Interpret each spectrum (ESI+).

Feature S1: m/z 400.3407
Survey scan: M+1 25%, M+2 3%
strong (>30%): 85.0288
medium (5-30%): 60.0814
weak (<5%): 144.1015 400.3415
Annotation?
Ion formula C23H46NO4+; adduct and structure open. Likely class: Fatty Acyls. Observed at 116 s. Collision energy 35.

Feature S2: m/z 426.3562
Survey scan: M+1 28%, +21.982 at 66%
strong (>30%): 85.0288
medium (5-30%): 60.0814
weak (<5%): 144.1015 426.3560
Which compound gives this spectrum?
Ion formula C25H48NO4+; adduct and structure open. Likely class: Fatty Acyls. Observed at 116 s. Collision energy 35.

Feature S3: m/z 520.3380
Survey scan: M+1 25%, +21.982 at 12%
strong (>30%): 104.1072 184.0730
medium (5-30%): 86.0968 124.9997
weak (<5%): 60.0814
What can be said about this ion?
Lipid: LPC 18:2 (C26H50NO7P, [M+H]+). Observed at 119 s. Collision energy 35.

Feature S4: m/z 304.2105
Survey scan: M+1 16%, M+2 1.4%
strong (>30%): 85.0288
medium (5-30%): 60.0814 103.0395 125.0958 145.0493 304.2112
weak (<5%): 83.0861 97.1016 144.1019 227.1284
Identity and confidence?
Fragments are those of a acylcarnitine. Mass fits CAR 8:0;O, C15H29NO5, as [M+H]+. Observed at 145 s. Collision energy 35.

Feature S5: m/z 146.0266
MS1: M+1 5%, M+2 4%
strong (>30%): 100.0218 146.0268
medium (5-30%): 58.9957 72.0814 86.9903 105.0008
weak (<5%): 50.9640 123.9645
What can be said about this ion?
Ion formula C5H8NO2S+; adduct and structure open. Likely class: Carboxylic acids and derivatives. Observed at 145 s. Collision energy 35.

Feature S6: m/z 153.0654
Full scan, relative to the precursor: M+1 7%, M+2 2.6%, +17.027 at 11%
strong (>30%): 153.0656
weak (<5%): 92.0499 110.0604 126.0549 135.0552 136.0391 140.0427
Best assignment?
C7H9N2O2+; most likely C7H8N2O2 as [M+H]+. No structure assigned. Likely class: Pyridines and derivatives. Observed at 168 s. Collision energy 35.
Structure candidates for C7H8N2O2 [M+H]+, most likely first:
- N1-Methyl-2-pyridone-5-carboxamide, Cn1cc(C(N)=O)ccc1=O 23%
- 5-methyl-6-oxo-1H-pyridine-3-carboxamide, Cc1cc(C(N)=O)c[nH]c1=O 10%
- other 67%

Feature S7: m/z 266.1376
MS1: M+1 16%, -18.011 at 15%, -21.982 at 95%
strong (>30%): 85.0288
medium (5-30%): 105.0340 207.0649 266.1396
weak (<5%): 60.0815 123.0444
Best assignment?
[M]+ of Benzoyl-carnitine (C14H20NO4); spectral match. C[N+](C)(C)CC(CC(=O)O)OC(=O)c1ccccc1. Belongs to Benzenoids > Benzene and substituted derivatives. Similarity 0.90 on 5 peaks. Observed at 188 s. Collision energy 35.

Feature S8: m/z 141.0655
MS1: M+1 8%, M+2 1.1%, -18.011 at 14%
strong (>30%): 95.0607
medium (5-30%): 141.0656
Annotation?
C6H9N2O2+; most likely C6H8N2O2 as [M+H]+. No structure assigned. Observed at 204 s. Collision energy 35.
Structure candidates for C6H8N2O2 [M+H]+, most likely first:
- Methylimidazoleacetic acid, Cn1cnc(CC(=O)O)c1 26%
- other 74%

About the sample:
Organism: Mus musculus
MS platform: Thermo Q Exactive Orbitrap
Preparation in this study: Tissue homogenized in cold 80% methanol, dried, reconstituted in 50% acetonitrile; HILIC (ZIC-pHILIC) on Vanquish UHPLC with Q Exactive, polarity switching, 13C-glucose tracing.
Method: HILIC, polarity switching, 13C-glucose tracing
Material: placenta
Genotype: Akita (diabetic dam)
Run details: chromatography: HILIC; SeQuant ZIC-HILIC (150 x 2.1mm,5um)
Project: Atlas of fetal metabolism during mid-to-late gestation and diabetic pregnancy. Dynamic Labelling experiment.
